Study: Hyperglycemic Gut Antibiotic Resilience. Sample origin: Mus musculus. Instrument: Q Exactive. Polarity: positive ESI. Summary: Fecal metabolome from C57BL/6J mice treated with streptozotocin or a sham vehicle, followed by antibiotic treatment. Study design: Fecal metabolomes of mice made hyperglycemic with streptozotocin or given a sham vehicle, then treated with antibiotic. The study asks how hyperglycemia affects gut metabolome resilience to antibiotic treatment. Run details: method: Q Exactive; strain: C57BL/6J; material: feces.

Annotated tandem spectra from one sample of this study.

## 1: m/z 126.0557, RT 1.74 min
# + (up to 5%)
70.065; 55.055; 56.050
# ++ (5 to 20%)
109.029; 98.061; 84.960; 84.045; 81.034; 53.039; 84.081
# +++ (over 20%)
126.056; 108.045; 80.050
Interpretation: Composition C6H8NO2+; not identified further. May be an in-source fragment. (p = 1.00).
Peak assignments: 53.039: C4H5+ (loss of C2H3NO2); 55.055: C4H7+ (loss of C2HNO2); 56.050: C3H6N+ (loss of C3H2O2); 70.065: C4H8N+ (loss of C2O2); 80.050: C5H6N+ (loss of CH2O2); 81.034: C5H5O+ (loss of CH3NO); 84.045: C4H6NO+ (loss of C2H2O); 98.061: C5H8NO+ (loss of CO); 108.045: C6H6NO+ (loss of H2O); 109.029: C6H5O2+ (loss of NH3); 126.056: C6H8NO2+ (precursor)

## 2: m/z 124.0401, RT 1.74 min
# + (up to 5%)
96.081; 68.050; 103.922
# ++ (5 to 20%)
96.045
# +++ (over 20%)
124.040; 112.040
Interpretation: Composition C6H6NO2+; not identified further. (p = 0.98).
Peak assignments: 68.050: C4H6N+ (loss of C2O2); 96.045: C5H6NO+ (loss of CO); 124.040: C6H6NO2+ (precursor)
Possible structures for C6H5NO2 [M+H]+ (probability): 5-hydroxypyridine-2-carbaldehyde, O=Cc1ccc(O)cn1 10%; 3-hydroxypyridine-2-carbaldehyde, O=Cc1ncccc1O 4%; 4-oxo-1H-pyridine-2-carbaldehyde, O=Cc1cc(=O)cc[nH]1 4%; [1,3]dioxolo[4,5-b]pyridine, c1cnc2c(c1)OCO2 4%; none of these 78%

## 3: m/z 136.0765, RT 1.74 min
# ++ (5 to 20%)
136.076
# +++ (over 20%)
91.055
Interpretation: Composition C8H10NO+; not identified further. Class: Benzene and substituted derivatives. (p = 1.00).
Peak assignments: 91.055: C7H7+ (loss of CH3NO); 136.076: C8H10NO+ (precursor)

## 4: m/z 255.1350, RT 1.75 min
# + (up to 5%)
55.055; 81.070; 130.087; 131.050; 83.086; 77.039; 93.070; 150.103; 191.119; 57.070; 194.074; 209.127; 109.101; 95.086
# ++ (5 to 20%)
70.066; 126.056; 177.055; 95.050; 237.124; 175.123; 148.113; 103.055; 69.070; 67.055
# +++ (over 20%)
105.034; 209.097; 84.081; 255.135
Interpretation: Composition C12H19N2O4+; not identified further. May be an in-source fragment. (p = 0.98).
Peak assignments: 55.055: C4H7+; 67.055: C5H7+; 69.070: C5H9+; 70.066: C4H8N+; 81.070: C6H9+; 84.081: C5H10N+; 95.050: C6H7O+; 103.055: C8H7+; 105.034: C7H5O+; 126.056: C6H8NO2+; 130.087: C6H12NO2+; 131.050: C9H7O+; 148.113: C10H14N+; 175.123: C11H15N2+ (loss of CH4O4); 177.055: C10H9O3+ (loss of C2H10N2O); 237.124: C12H17N2O3+ (loss of H2O); 255.135: C12H19N2O4+ (precursor)

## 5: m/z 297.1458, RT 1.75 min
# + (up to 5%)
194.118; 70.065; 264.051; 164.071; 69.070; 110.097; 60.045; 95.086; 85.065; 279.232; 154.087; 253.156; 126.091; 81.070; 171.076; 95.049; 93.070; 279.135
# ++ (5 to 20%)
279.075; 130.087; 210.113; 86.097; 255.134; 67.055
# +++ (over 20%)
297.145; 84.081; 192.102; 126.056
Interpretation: Ion C14H21N2O5+, likely [M+H]+ of C14H20N2O5; structure open. Class: Carboxylic acids and derivatives. (p = 0.93).
Peak assignments: 60.045: C2H6NO+; 67.055: C5H7+; 69.070: C5H9+; 70.065: C4H8N+; 81.070: C6H9+; 84.081: C5H10N+; 85.065: C5H9O+; 86.097: C5H12N+; 95.086: C7H11+; 110.097: C7H12N+; 126.056: C6H8NO2+; 126.091: C7H12NO+; 130.087: C6H12NO2+; 154.087: C8H12NO2+; 164.071: C9H10NO2+; 171.076: C7H11N2O3+; 192.102: C11H14NO2+; 194.118: C11H16NO2+; 210.113: C11H16NO3+ (loss of C3H5NO2); 253.156: C13H21N2O3+ (loss of CO2); 255.134: C12H19N2O4+ (loss of C2H2O); 297.145: C14H21N2O5+ (precursor)
Possible structures for C14H20N2O5 [M+H]+ (probability): CC(=O)NC(CCCCn1cc(O)c(=O)cc1C)C(=O)O (in silico) 7%; CC(=O)NC(CCCCn1ccc(=O)c(O)c1C)C(=O)O (in silico) 5%; CC(=O)NC(CCCCNCC(=O)c1ccco1)C(=O)O (in silico) 4%; none of these 84%

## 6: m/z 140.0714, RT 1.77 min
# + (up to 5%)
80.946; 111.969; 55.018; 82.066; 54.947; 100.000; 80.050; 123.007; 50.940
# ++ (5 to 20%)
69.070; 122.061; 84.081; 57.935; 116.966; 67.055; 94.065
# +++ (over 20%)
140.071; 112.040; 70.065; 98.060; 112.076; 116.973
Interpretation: Composition C7H10NO2+; not identified further. (p = 1.00).
Peak assignments: 55.018: C3H3O+ (loss of C4H7NO); 67.055: C5H7+ (loss of C2H3NO2); 69.070: C5H9+ (loss of C2HNO2); 70.065: C4H8N+ (loss of C3H2O2); 80.050: C5H6N+ (loss of C2H4O2); 82.066: C5H8N+ (loss of C2H2O2); 84.081: C5H10N+ (loss of C2O2); 94.065: C6H8N+ (loss of CH2O2); 98.060: C5H8NO+ (loss of C2H2O); 112.040: C5H6NO2+ (loss of C2H4); 112.076: C6H10NO+ (loss of CO); 122.061: C7H8NO+ (loss of H2O); 140.071: C7H10NO2+ (precursor)

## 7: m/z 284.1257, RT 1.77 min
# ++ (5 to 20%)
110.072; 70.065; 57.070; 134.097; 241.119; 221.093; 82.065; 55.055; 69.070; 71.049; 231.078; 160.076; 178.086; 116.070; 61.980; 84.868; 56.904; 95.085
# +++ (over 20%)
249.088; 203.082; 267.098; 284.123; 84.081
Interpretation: Ion formula probably C12H18N3O5+. (p = 0.74).
Peak assignments: 55.055: C4H7+; 57.070: C4H9+; 69.070: C5H9+; 70.065: C4H8N+; 71.049: C4H7O+; 82.065: C5H8N+; 84.081: C5H10N+; 95.085: C7H11+; 110.072: C5H8N3+; 116.070: C5H10NO2+; 134.097: C9H12N+; 160.076: C10H10NO+; 178.086: C10H12NO2+; 203.082: C11H11N2O2+ (loss of CH7NO3); 221.093: C11H13N2O3+ (loss of CH5NO2); 231.078: C12H11N2O3+ (loss of 2 H2O + NH3); 241.119: C11H17N2O4+ (loss of HNCO); 249.088: C12H13N2O4+ (loss of H2O + NH3); 267.098: C12H15N2O5+ (loss of NH3); 284.123: C12H18N3O5+ (precursor)

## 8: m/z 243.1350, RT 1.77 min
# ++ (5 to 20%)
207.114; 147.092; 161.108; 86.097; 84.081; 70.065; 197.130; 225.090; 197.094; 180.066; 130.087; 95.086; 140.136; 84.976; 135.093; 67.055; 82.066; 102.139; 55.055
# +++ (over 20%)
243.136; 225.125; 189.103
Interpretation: Composition C11H19N2O4+; not identified further. (p = 0.98).
Peak assignments: 55.055: C4H7+; 67.055: C5H7+; 70.065: C4H8N+; 82.066: C5H8N+; 84.081: C5H10N+; 86.097: C5H12N+; 95.086: C7H11+; 130.087: C6H12NO2+; 135.093: C8H11N2+; 147.092: C9H11N2+ (loss of C2H8O4); 161.108: C10H13N2+ (loss of CH6O4); 180.066: C9H10NO3+ (loss of C2H9NO); 189.103: C11H13N2O+ (loss of 3 H2O); 197.094: C9H13N2O3+ (loss of C2H6O); 197.130: C10H17N2O2+ (loss of CH2O2); 207.114: C11H15N2O2+ (loss of 2 H2O); 225.125: C11H17N2O3+ (loss of H2O); 243.136: C11H19N2O4+ (precursor)
Possible structures for C11H18N2O4 [M+H]+ (probability): CCCc1cn2c(n1)C(O)C(O)C(O)C2CO 7%; CC(C)CC1NC(=O)C(CCC(=O)O)NC1=O 4%; O=C(O)CCCCCC1OCC2NC(=O)NC21 (in silico) 3%; none of these 86%

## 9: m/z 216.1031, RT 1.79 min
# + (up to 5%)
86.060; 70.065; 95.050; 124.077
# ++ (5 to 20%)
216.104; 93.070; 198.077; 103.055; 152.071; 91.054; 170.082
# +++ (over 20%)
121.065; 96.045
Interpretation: Ion C13H14NO2+, likely [M+H]+ of C13H13NO2; structure open. Class: Pyridines and derivatives. (p = 0.79).
Peak assignments: 86.060: C4H8NO+; 91.054: C7H7+; 93.070: C7H9+; 96.045: C5H6NO+; 103.055: C8H7+; 121.065: C8H9O+ (loss of C5H5NO); 152.071: C8H10NO2+ (loss of C5H4); 216.104: C13H14NO2+ (precursor)
Possible structures for C13H14NO2 [M]+ (probability): Oc1ccc(CC[n+]2cccc(O)c2)cc1 (in silico) 19%; none of these 81%

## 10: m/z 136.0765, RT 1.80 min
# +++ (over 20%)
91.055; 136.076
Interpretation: Composition C8H10NO+; not identified further. Class: Benzene and substituted derivatives. (p = 1.00).
Peak assignments: 91.055: C7H7+ (loss of CH3NO); 136.076: C8H10NO+ (precursor)

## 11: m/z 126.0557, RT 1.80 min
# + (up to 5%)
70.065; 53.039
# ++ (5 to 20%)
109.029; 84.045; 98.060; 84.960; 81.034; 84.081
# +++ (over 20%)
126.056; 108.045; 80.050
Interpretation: Composition C6H8NO2+; not identified further. May be an in-source fragment. (p = 1.00).
Peak assignments: 70.065: C4H8N+ (loss of C2O2); 80.050: C5H6N+ (loss of CH2O2); 81.034: C5H5O+ (loss of CH3NO); 84.045: C4H6NO+ (loss of C2H2O); 98.060: C5H8NO+ (loss of CO); 108.045: C6H6NO+ (loss of H2O); 109.029: C6H5O2+ (loss of NH3); 126.056: C6H8NO2+ (precursor)

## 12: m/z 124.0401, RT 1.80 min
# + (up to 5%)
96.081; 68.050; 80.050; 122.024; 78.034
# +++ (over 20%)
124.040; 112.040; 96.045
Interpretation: Composition C6H6NO2+; not identified further. (p = 1.00).
Peak assignments: 68.050: C4H6N+ (loss of C2O2); 78.034: C5H4N+ (loss of CH2O2); 80.050: C5H6N+ (loss of CO2); 96.045: C5H6NO+ (loss of CO); 124.040: C6H6NO2+ (precursor)

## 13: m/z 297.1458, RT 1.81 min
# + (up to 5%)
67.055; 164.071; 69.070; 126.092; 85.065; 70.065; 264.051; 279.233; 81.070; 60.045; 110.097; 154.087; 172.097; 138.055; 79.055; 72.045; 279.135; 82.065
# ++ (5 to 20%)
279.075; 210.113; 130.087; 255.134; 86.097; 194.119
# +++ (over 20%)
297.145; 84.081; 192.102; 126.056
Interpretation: Ion C14H21N2O5+, likely [M+H]+ of C14H20N2O5; structure open. Class: Carboxylic acids and derivatives. (p = 0.94).
Peak assignments: 60.045: C2H6NO+; 67.055: C5H7+; 69.070: C5H9+; 70.065: C4H8N+; 72.045: C3H6NO+; 79.055: C6H7+; 81.070: C6H9+; 84.081: C5H10N+; 85.065: C5H9O+; 86.097: C5H12N+; 110.097: C7H12N+; 126.056: C6H8NO2+; 126.092: C7H12NO+; 130.087: C6H12NO2+; 138.055: C7H8NO2+; 154.087: C8H12NO2+; 164.071: C9H10NO2+; 172.097: C8H14NO3+; 192.102: C11H14NO2+; 194.119: C11H16NO2+; 210.113: C11H16NO3+ (loss of C3H5NO2); 255.134: C12H19N2O4+ (loss of C2H2O); 297.145: C14H21N2O5+ (precursor)
Possible structures for C14H20N2O5 [M+H]+ (probability): CC(=O)NC(CCCCn1cc(O)c(=O)cc1C)C(=O)O (in silico) 7%; CC(=O)NC(CCCCn1ccc(=O)c(O)c1C)C(=O)O (in silico) 5%; CC(=O)NC(CCCCNCC(=O)c1ccco1)C(=O)O (in silico) 4%; none of these 84%

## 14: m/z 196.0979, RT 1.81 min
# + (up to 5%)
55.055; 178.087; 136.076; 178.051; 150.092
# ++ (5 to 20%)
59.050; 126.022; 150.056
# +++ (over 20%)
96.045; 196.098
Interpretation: Composition C10H14NO3+; not identified further. (p = 0.99).
Peak assignments: 55.055: C4H7+; 59.050: C3H7O+; 96.045: C5H6NO+; 136.076: C8H10NO+ (loss of C2H4O2); 150.056: C8H8NO2+ (loss of C2H6O); 178.087: C10H12NO2+ (loss of H2O); 196.098: C10H14NO3+ (precursor)
Possible structures for C10H13NO3 [M+H]+ (probability): 5-(4-oxo-1-pyridinyl)pentanoic acid, O=C(O)CCCCn1ccc(=O)cc1 19%; 5-(2-oxo-1-pyridinyl)pentanoic acid, O=C(O)CCCCn1ccccc1=O 4%; none of these 77%

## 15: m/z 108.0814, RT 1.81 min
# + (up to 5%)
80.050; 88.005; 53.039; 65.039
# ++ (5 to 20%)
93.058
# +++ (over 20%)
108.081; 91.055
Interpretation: Composition C7H10N+; not identified further. Class: Benzene and substituted derivatives. (p = 1.00).
Peak assignments: 80.050: C5H6N+ (loss of C2H4); 91.055: C7H7+ (loss of NH3); 93.058: C6H7N+•; 108.081: C7H10N+ (precursor)

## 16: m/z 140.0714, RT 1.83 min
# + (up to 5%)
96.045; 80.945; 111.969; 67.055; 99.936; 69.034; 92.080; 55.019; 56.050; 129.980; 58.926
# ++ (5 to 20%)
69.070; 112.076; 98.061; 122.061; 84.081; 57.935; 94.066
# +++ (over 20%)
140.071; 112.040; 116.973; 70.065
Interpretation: Composition C7H10NO2+; not identified further. (p = 1.00).
Peak assignments: 55.019: C3H3O+ (loss of C4H7NO); 56.050: C3H6N+ (loss of C4H4O2); 67.055: C5H7+ (loss of C2H3NO2); 69.034: C4H5O+ (loss of C3H5NO); 69.070: C5H9+ (loss of C2HNO2); 70.065: C4H8N+ (loss of C3H2O2); 84.081: C5H10N+ (loss of C2O2); 94.066: C6H8N+ (loss of CH2O2); 96.045: C5H6NO+ (loss of C2H4O); 98.061: C5H8NO+ (loss of C2H2O); 112.040: C5H6NO2+ (loss of C2H4); 112.076: C6H10NO+ (loss of CO); 122.061: C7H8NO+ (loss of H2O); 140.071: C7H10NO2+ (precursor)

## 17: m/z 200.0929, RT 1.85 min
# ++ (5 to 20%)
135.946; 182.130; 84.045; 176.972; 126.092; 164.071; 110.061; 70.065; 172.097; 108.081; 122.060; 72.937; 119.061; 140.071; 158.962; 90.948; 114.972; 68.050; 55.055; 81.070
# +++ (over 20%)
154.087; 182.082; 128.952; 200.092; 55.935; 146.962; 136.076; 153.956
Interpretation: Composition C9H14NO4+; not identified further. (p = 0.99).
Peak assignments: 55.055: C4H7+; 68.050: C4H6N+; 70.065: C4H8N+; 81.070: C6H9+; 84.045: C4H6NO+; 108.081: C7H10N+ (loss of C2H4O4); 110.061: C6H8NO+ (loss of C3H6O3); 122.060: C7H8NO+ (loss of C2H6O3); 126.092: C7H12NO+ (loss of C2H2O3); 136.076: C8H10NO+ (loss of CH2O2 + H2O); 140.071: C7H10NO2+ (loss of C2H4O2); 154.087: C8H12NO2+ (loss of CH2O2); 164.071: C9H10NO2+ (loss of 2 H2O); 172.097: C8H14NO3+ (loss of CO); 182.082: C9H12NO3+ (loss of H2O); 200.092: C9H14NO4+ (precursor)

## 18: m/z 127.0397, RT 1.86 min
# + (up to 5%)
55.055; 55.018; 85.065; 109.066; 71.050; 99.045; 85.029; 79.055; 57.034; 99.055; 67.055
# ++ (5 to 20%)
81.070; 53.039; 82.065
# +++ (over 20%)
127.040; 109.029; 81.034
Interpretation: Composition C6H7O3+; not identified further. (p = 1.00).
Peak assignments: 53.039: C4H5+ (loss of C2H2O3); 55.018: C3H3O+ (loss of C3H4O2); 55.055: C4H7+ (loss of C2O3); 57.034: C3H5O+ (loss of C3H2O2); 71.050: C4H7O+ (loss of C2O2); 81.034: C5H5O+ (loss of CH2O2); 85.029: C4H5O2+ (loss of C2H2O); 99.045: C5H7O2+ (loss of CO); 109.029: C6H5O2+ (loss of H2O); 127.040: C6H7O3+ (precursor)

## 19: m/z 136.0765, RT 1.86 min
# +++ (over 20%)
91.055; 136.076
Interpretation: Composition C8H10NO+; not identified further. Class: Benzene and substituted derivatives. (p = 1.00).
Peak assignments: 91.055: C7H7+ (loss of CH3NO); 136.076: C8H10NO+ (precursor)

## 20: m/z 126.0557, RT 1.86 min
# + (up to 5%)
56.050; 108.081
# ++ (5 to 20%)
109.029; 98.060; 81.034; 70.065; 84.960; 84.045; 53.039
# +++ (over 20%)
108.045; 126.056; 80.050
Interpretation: Composition C6H8NO2+; not identified further. May be an in-source fragment. (p = 1.00).
Peak assignments: 53.039: C4H5+ (loss of C2H3NO2); 56.050: C3H6N+ (loss of C3H2O2); 70.065: C4H8N+ (loss of C2O2); 80.050: C5H6N+ (loss of CH2O2); 81.034: C5H5O+ (loss of CH3NO); 84.045: C4H6NO+ (loss of C2H2O); 98.060: C5H8NO+ (loss of CO); 108.045: C6H6NO+ (loss of H2O); 109.029: C6H5O2+ (loss of NH3); 126.056: C6H8NO2+ (precursor)

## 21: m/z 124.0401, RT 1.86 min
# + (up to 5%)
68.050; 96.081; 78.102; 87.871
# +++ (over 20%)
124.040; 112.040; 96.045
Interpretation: Composition C6H6NO2+; not identified further. (p = 0.98).
Peak assignments: 68.050: C4H6N+ (loss of C2O2); 96.045: C5H6NO+ (loss of CO); 124.040: C6H6NO2+ (precursor)
Possible structures for C6H5NO2 [M+H]+ (probability): 5-hydroxypyridine-2-carbaldehyde, O=Cc1ccc(O)cn1 10%; 3-hydroxypyridine-2-carbaldehyde, O=Cc1ncccc1O 4%; 4-oxo-1H-pyridine-2-carbaldehyde, O=Cc1cc(=O)cc[nH]1 4%; [1,3]dioxolo[4,5-b]pyridine, c1cnc2c(c1)OCO2 4%; none of these 78%

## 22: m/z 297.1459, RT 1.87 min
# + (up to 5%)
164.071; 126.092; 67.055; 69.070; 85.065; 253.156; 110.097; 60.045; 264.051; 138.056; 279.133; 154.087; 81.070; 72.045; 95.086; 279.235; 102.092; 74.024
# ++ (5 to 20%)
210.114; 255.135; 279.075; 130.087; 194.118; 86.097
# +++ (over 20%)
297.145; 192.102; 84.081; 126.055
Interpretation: Ion C14H21N2O5+, likely [M+H]+ of C14H20N2O5; structure open. Class: Carboxylic acids and derivatives. (p = 0.95).
Peak assignments: 60.045: C2H6NO+; 67.055: C5H7+; 69.070: C5H9+; 72.045: C3H6NO+; 81.070: C6H9+; 84.081: C5H10N+; 85.065: C5H9O+; 86.097: C5H12N+; 95.086: C7H11+; 102.092: C5H12NO+; 110.097: C7H12N+; 126.055: C6H8NO2+; 126.092: C7H12NO+; 130.087: C6H12NO2+; 138.056: C7H8NO2+; 154.087: C8H12NO2+; 164.071: C9H10NO2+; 192.102: C11H14NO2+; 194.118: C11H16NO2+; 210.114: C11H16NO3+ (loss of C3H5NO2); 253.156: C13H21N2O3+ (loss of CO2); 255.135: C12H19N2O4+ (loss of C2H2O); 297.145: C14H21N2O5+ (precursor)
Possible structures for C14H20N2O5 [M+H]+ (probability): CC(=O)NC(CCCCn1cc(O)c(=O)cc1C)C(=O)O (in silico) 7%; CC(=O)NC(CCCCn1ccc(=O)c(O)c1C)C(=O)O (in silico) 5%; CC(=O)NC(CCCCNCC(=O)c1ccco1)C(=O)O (in silico) 4%; none of these 84%
